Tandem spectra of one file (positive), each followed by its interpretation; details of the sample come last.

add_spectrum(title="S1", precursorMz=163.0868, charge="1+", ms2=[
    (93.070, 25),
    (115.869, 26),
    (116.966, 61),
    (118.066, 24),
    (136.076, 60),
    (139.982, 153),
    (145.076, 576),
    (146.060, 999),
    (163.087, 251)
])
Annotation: The ion is C9H11N2O+. tR 42 s.
Peak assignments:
- 136.076 = C8H10NO+
- 145.076 = C9H9N2+
- 146.060 = C9H8NO+
- 163.087 = C9H11N2O+ (precursor)

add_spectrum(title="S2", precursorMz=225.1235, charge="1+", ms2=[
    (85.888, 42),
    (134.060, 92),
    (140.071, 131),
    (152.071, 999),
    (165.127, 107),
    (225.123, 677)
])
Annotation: C11H17N2O3+; most likely C11H16N2O3 as [M+H]+. No structure assigned. tR 40 s.
Candidates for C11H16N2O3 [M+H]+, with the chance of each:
- 0.24 CCC(=O)NCc1c(CO)cnc(C)c1O
- 0.76 other
Peak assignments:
- 134.060 = C8H8NO+
- 140.071 = C7H10NO2+
- 152.071 = C8H10NO2+
- 225.123 = C11H17N2O3+ (precursor)

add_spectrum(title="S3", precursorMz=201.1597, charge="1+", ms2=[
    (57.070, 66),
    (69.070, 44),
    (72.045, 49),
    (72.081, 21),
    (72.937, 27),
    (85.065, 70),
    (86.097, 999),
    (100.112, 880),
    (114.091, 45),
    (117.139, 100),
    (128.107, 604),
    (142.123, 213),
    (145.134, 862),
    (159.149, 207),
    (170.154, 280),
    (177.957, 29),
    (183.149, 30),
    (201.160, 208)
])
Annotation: C10H21N2O2+; most likely C10H20N2O2 as [M+H]+. No structure assigned. tR 70 s.
Peak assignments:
- 57.070 = C4H9+
- 69.070 = C5H9+
- 72.045 = C3H6NO+
- 85.065 = C5H9O+
- 86.097 = C5H12N+
- 100.112 = C6H14N+
- 114.091 = C6H12NO+
- 117.139 = C6H17N2+
- 128.107 = C7H14NO+
- 142.123 = C8H16NO+
- 145.134 = C7H17N2O+
- 159.149 = C8H19N2O+
- 201.160 = C10H21N2O2+ (precursor)

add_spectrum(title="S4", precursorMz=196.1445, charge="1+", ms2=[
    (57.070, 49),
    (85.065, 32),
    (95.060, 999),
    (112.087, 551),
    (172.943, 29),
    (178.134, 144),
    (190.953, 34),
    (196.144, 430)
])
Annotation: C10H18N3O+; most likely C10H17N3O as [M+H]+. No structure assigned. tR 35 s.
Peak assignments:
- 57.070 = C4H9+
- 95.060 = C5H7N2+
- 112.087 = C5H10N3+
- 178.134 = C10H16N3+
- 196.144 = C10H18N3O+ (precursor)

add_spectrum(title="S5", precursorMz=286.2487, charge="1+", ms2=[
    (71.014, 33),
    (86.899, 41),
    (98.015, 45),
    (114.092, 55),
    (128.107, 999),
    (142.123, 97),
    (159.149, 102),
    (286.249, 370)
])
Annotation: C15H32N3O2+; most likely C15H31N3O2 as [M+H]+. No structure assigned. tR 81 s.
Peak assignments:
- 114.092 = C6H12NO+
- 128.107 = C7H14NO+
- 142.123 = C8H16NO+
- 159.149 = C8H19N2O+
- 286.249 = C15H32N3O2+ (precursor)

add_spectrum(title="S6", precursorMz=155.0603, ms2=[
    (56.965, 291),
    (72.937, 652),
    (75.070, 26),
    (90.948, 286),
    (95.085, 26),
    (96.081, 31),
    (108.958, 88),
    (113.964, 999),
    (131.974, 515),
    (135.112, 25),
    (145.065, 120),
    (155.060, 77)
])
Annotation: Unknown. tR 71 s.

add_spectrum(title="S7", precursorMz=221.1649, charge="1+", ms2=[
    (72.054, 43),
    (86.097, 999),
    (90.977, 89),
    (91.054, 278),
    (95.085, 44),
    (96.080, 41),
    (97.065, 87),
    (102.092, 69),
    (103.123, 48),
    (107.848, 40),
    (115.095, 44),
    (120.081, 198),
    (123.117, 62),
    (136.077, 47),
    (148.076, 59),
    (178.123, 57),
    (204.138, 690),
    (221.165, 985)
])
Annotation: C13H21N2O+; most likely C13H20N2O as [M+H]+. No structure assigned. tR 114 s.
Candidates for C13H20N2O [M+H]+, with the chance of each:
- 0.23 N-(5-aminopentyl)-2-phenylacetamide, NCCCCCNC(=O)Cc1ccccc1 (in silico)
- 0.77 other
Peak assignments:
- 86.097 = C5H12N+
- 91.054 = C7H7+
- 95.085 = C7H11+
- 96.080 = C6H10N+
- 97.065 = C6H9O+
- 102.092 = C5H12NO+
- 103.123 = C5H15N2+
- 120.081 = C8H10N+
- 123.117 = C9H15+
- 136.077 = C8H10NO+
- 148.076 = C9H10NO+
- 178.123 = C11H16NO+
- 204.138 = C13H18NO+
- 221.165 = C13H21N2O+ (precursor)

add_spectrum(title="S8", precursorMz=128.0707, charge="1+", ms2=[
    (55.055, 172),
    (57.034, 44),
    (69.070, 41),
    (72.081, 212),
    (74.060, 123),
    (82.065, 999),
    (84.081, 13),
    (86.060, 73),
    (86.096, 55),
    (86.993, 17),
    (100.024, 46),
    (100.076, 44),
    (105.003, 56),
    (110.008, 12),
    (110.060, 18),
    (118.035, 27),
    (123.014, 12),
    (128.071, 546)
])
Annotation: C6H10NO2+; most likely C6H9NO2 as [M+H]+. No structure assigned. tR 41 s.
Candidates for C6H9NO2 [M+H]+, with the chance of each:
- 0.14 2,3,4,5-tetrahydropyridine-2-carboxylic acid, O=C(O)C1CCCC=N1
- 0.86 other
Peak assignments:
- 55.055 = C4H7+
- 57.034 = C3H5O+
- 69.070 = C5H9+
- 72.081 = C4H10N+
- 74.060 = C3H8NO+
- 82.065 = C5H8N+
- 86.060 = C4H8NO+
- 100.076 = C5H10NO+
- 128.071 = C6H10NO2+ (precursor)

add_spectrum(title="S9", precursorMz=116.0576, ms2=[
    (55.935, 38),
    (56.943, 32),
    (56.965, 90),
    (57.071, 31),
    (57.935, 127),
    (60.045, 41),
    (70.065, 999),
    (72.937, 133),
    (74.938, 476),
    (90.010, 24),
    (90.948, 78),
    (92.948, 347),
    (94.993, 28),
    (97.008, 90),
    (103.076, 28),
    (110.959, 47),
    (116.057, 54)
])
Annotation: No confident match or formula. tR 85 s.

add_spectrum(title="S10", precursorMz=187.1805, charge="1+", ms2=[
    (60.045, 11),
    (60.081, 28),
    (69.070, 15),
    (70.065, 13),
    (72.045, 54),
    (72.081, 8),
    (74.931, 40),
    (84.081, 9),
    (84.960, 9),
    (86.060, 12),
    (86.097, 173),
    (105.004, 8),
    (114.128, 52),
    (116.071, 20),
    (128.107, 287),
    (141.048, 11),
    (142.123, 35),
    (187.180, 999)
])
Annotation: The ion is C10H23N2O+. tR 24 s.
Candidates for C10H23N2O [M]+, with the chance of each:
- 0.45 5-acetamidopentyl(trimethyl)azanium, CC(=O)NCCCCC[N+](C)(C)C
- 0.55 other
Peak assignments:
- 60.081 = C3H10N+
- 69.070 = C5H9+
- 70.065 = C4H8N+
- 72.045 = C3H6NO+
- 86.060 = C4H8NO+
- 86.097 = C5H12N+
- 114.128 = C7H16N+
- 128.107 = C7H14NO+
- 142.123 = C8H16NO+
- 187.180 = C10H23N2O+ (precursor)

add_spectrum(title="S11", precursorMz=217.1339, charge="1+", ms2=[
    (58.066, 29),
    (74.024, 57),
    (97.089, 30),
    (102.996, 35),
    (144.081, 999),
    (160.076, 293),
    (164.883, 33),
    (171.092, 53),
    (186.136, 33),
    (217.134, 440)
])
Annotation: The ion is C13H17N2O+. tR 91 s.
Peak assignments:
- 144.081 = C10H10N+
- 160.076 = C10H10NO+
- 171.092 = C11H11N2+
- 217.134 = C13H17N2O+ (precursor)

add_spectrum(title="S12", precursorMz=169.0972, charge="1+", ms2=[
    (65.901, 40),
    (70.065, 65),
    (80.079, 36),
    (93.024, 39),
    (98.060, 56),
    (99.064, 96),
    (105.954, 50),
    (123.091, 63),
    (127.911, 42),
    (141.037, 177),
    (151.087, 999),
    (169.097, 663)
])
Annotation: C8H13N2O2+; most likely C8H12N2O2 as [M+H]+. No structure assigned. tR 53 s.
Candidates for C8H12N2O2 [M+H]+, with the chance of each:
- 0.06 5-(1H-imidazol-5-yl)pentanoic acid, O=C(O)CCCCc1cnc[nH]1
- 0.06 COc1cnc(C(C)(C)O)cn1 (in silico)
- 0.03 O=c1[nH][nH]c2c1CCCC(O)C2 (in silico)
- 0.85 other
Peak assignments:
- 70.065 = C4H8N+
- 98.060 = C5H8NO+
- 123.091 = C7H11N2+
- 151.087 = C8H11N2O+
- 169.097 = C8H13N2O2+ (precursor)

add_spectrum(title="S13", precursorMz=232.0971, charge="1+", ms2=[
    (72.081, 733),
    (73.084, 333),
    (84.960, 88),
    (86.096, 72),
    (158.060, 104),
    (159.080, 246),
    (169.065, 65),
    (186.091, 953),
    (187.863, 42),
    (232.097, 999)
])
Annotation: The ion is C13H14NO3+. tR 62 s.
Peak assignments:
- 158.060 = C10H8NO+
- 159.080 = C11H11O+
- 169.065 = C12H9O+
- 186.091 = C12H12NO+
- 232.097 = C13H14NO3+ (precursor)

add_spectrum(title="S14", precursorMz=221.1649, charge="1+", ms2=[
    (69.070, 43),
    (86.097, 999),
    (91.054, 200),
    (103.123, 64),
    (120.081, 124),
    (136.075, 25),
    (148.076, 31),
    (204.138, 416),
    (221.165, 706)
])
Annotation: C13H21N2O+; most likely C13H20N2O as [M+H]+. No structure assigned. tR 92 s.
Candidates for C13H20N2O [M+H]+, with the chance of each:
- 0.23 N-(5-aminopentyl)-2-phenylacetamide, NCCCCCNC(=O)Cc1ccccc1 (in silico)
- 0.77 other
Peak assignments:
- 69.070 = C5H9+
- 86.097 = C5H12N+
- 91.054 = C7H7+
- 103.123 = C5H15N2+
- 120.081 = C8H10N+
- 204.138 = C13H18NO+
- 221.165 = C13H21N2O+ (precursor)

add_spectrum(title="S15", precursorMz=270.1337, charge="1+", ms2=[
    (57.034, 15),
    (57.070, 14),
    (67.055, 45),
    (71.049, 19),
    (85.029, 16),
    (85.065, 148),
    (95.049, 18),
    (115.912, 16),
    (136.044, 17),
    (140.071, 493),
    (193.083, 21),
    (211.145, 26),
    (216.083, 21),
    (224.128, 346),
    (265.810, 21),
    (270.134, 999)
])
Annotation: C13H20NO5+; most likely C13H19NO5 as [M+H]+. No structure assigned. tR 29 s.
Peak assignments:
- 67.055 = C5H7+
- 85.065 = C5H9O+
- 140.071 = C7H10NO2+
- 224.128 = C12H18NO3+
- 270.134 = C13H20NO5+ (precursor)

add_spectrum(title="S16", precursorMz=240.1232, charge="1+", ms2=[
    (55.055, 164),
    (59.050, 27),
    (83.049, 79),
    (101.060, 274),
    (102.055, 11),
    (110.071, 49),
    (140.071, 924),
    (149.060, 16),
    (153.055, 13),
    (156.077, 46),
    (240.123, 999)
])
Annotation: The ion is C12H18NO4+. tR 32 s.
Candidates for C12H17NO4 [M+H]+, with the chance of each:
- 0.17 CCc1c(O)c(=O)ccn1CCCCC(=O)O (in silico)
- 0.83 other
Peak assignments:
- 55.055 = C4H7+
- 83.049 = C5H7O+
- 101.060 = C5H9O2+
- 140.071 = C7H10NO2+
- 240.123 = C12H18NO4+ (precursor)

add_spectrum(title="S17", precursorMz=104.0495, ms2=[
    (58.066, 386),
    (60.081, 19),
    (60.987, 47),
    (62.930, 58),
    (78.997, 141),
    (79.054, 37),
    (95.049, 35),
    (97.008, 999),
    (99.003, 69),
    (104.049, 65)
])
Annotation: Not annotated. tR 58 s.

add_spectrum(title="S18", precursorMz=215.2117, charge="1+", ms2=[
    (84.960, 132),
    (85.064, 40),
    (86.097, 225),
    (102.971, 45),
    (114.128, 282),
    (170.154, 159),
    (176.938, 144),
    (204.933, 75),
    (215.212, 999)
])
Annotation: C12H27N2O+; most likely C12H26N2O as [M+H]+. No structure assigned. tR 74 s.
Peak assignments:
- 85.064 = C5H9O+
- 86.097 = C5H12N+
- 114.128 = C7H16N+
- 170.154 = C10H20NO+
- 215.212 = C12H27N2O+ (precursor)

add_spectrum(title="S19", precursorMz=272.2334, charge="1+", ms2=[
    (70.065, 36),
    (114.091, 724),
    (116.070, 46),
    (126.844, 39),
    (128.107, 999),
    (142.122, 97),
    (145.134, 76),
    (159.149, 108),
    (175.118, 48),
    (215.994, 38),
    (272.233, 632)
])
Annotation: The ion is C14H30N3O2+. tR 36 s.
Peak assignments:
- 114.091 = C6H12NO+
- 116.070 = C5H10NO2+
- 128.107 = C7H14NO+
- 142.122 = C8H16NO+
- 145.134 = C7H17N2O+
- 159.149 = C8H19N2O+
- 272.233 = C14H30N3O2+ (precursor)

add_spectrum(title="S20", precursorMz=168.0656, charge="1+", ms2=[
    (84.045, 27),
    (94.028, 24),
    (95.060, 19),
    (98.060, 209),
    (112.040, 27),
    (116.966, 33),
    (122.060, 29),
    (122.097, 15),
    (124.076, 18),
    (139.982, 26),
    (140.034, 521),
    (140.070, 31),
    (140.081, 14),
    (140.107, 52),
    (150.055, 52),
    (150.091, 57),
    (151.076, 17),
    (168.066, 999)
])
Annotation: The ion is C8H10NO3+. tR 55 s.
Peak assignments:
- 84.045 = C4H6NO+
- 94.028 = C5H4NO+
- 98.060 = C5H8NO+
- 112.040 = C5H6NO2+
- 122.060 = C7H8NO+
- 140.034 = C6H6NO3+
- 140.070 = C7H10NO2+
- 150.055 = C8H8NO2+
- 168.066 = C8H10NO3+ (precursor)

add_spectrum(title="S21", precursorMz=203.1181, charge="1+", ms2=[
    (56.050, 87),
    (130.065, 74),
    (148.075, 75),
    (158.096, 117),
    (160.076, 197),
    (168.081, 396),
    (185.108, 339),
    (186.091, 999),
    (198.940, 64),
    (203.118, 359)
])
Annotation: The ion is C12H15N2O+. tR 65 s.
Peak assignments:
- 56.050 = C3H6N+
- 130.065 = C9H8N+
- 148.075 = C9H10NO+
- 158.096 = C11H12N+
- 160.076 = C10H10NO+
- 168.081 = C12H10N+
- 185.108 = C12H13N2+
- 186.091 = C12H12NO+
- 203.118 = C12H15N2O+ (precursor)

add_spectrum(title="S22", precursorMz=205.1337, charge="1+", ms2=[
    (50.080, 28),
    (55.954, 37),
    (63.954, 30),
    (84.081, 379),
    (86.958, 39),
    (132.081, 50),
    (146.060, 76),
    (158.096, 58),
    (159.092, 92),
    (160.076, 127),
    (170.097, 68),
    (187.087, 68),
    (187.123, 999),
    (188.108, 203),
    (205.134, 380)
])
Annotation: C12H17N2O+; most likely C12H16N2O as [M+H]+. No structure assigned. tR 115 s.
Candidates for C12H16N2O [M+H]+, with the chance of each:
- 0.19 (2-aminophenyl)-piperidin-2-ylmethanone, Nc1ccccc1C(=O)C1CCCCN1
- 0.81 other
Peak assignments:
- 84.081 = C5H10N+
- 132.081 = C9H10N+
- 146.060 = C9H8NO+
- 158.096 = C11H12N+
- 159.092 = C10H11N2+
- 160.076 = C10H10NO+
- 170.097 = C12H12N+
- 187.123 = C12H15N2+
- 188.108 = C12H14NO+
- 205.134 = C12H17N2O+ (precursor)

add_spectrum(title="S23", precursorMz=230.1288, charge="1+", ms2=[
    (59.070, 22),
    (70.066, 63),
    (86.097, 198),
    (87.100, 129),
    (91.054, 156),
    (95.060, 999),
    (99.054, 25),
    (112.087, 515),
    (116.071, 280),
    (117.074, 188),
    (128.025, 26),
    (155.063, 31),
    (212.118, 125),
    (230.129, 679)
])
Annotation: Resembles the [M+H]+ spectrum of FA 9:4 amide of histamine (m/z 244.1444); the precursor differs by -CH2. 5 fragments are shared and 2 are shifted. Ion C13H16N3O+, neutral C13H15N3O. Treat the relationship as a lead only. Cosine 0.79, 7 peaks. tR 55 s.
Peak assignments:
- 70.066 = C4H8N+
- 86.097 = C5H12N+
- 91.054 = C7H7+
- 95.060 = C5H7N2+
- 112.087 = C5H10N3+
- 212.118 = C13H14N3+
- 230.129 = C13H16N3O+ (precursor)

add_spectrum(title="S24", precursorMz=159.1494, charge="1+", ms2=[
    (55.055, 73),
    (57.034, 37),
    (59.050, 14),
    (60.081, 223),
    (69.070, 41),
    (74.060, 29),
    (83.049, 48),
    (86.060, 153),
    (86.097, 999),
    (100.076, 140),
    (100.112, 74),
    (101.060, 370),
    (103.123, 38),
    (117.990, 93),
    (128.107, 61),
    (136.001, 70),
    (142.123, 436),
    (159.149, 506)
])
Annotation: C8H18N2O, seen as [M+H]+. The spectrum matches C3:0 Cadaverine, C(N)CCCCNC(=O)CC (MSI level 2). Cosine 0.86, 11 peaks. tR 20 s.
Peak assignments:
- 55.055 = C4H7+
- 57.034 = C3H5O+
- 60.081 = C3H10N+
- 69.070 = C5H9+
- 74.060 = C3H8NO+
- 83.049 = C5H7O+
- 86.060 = C4H8NO+
- 86.097 = C5H12N+
- 100.076 = C5H10NO+
- 103.123 = C5H15N2+
- 142.123 = C8H16NO+
- 159.149 = C8H19N2O+ (precursor)

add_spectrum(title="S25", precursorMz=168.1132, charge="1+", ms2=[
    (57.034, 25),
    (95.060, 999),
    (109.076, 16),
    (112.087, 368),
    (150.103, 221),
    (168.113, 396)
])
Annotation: Level 2: C8H13N3O | [M+H]+ | CCC(=O)NCCc1c[nH]cn1. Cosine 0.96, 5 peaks. tR 21 s.
Peak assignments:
- 57.034 = C3H5O+
- 95.060 = C5H7N2+
- 109.076 = C6H9N2+
- 112.087 = C5H10N3+
- 150.103 = C8H12N3+
- 168.113 = C8H14N3O+ (precursor)

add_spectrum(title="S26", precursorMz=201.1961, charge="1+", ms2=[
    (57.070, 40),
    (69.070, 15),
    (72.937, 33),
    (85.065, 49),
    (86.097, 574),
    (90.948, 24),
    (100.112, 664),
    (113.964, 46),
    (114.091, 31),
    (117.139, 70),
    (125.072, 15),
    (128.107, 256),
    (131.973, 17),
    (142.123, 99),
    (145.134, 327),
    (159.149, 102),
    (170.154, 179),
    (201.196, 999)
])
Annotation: C11H25N2O+; most likely C11H24N2O as [M+H]+. No structure assigned. tR 68 s.
Candidates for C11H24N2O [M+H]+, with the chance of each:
- 0.12 CCCCC(=O)NCCCCCNC (in silico)
- 0.07 3-methyl-N-[5-(methylamino)pentyl]butanamide, CNCCCCCNC(=O)CC(C)C
- 0.81 other
Peak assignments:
- 57.070 = C4H9+
- 85.065 = C5H9O+
- 86.097 = C5H12N+
- 100.112 = C6H14N+
- 114.091 = C6H12NO+
- 117.139 = C6H17N2+
- 128.107 = C7H14NO+
- 142.123 = C8H16NO+
- 145.134 = C7H17N2O+
- 159.149 = C8H19N2O+
- 170.154 = C10H20NO+
- 201.196 = C11H25N2O+ (precursor)

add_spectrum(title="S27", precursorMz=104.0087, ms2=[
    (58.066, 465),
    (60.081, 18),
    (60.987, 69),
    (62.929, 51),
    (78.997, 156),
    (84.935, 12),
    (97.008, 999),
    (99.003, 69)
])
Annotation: Unknown. tR 82 s.

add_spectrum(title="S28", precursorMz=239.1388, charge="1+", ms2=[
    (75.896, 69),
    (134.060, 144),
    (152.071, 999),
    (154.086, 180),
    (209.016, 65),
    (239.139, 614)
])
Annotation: C12H19N2O3+; most likely C12H18N2O3 as [M+H]+. No structure assigned. tR 83 s.
Peak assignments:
- 134.060 = C8H8NO+
- 152.071 = C8H10NO2+
- 154.086 = C8H12NO2+
- 239.139 = C12H19N2O3+ (precursor)

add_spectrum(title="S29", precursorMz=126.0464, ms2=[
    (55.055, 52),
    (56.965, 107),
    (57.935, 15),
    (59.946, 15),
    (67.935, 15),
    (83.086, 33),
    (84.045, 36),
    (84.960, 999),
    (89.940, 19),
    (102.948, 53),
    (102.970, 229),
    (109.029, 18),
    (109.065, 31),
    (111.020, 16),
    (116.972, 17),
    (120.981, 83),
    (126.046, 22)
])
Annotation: Unassigned. tR 74 s.

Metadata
Source given for the study: environmental samples
Acquired on: Q Exactive
Study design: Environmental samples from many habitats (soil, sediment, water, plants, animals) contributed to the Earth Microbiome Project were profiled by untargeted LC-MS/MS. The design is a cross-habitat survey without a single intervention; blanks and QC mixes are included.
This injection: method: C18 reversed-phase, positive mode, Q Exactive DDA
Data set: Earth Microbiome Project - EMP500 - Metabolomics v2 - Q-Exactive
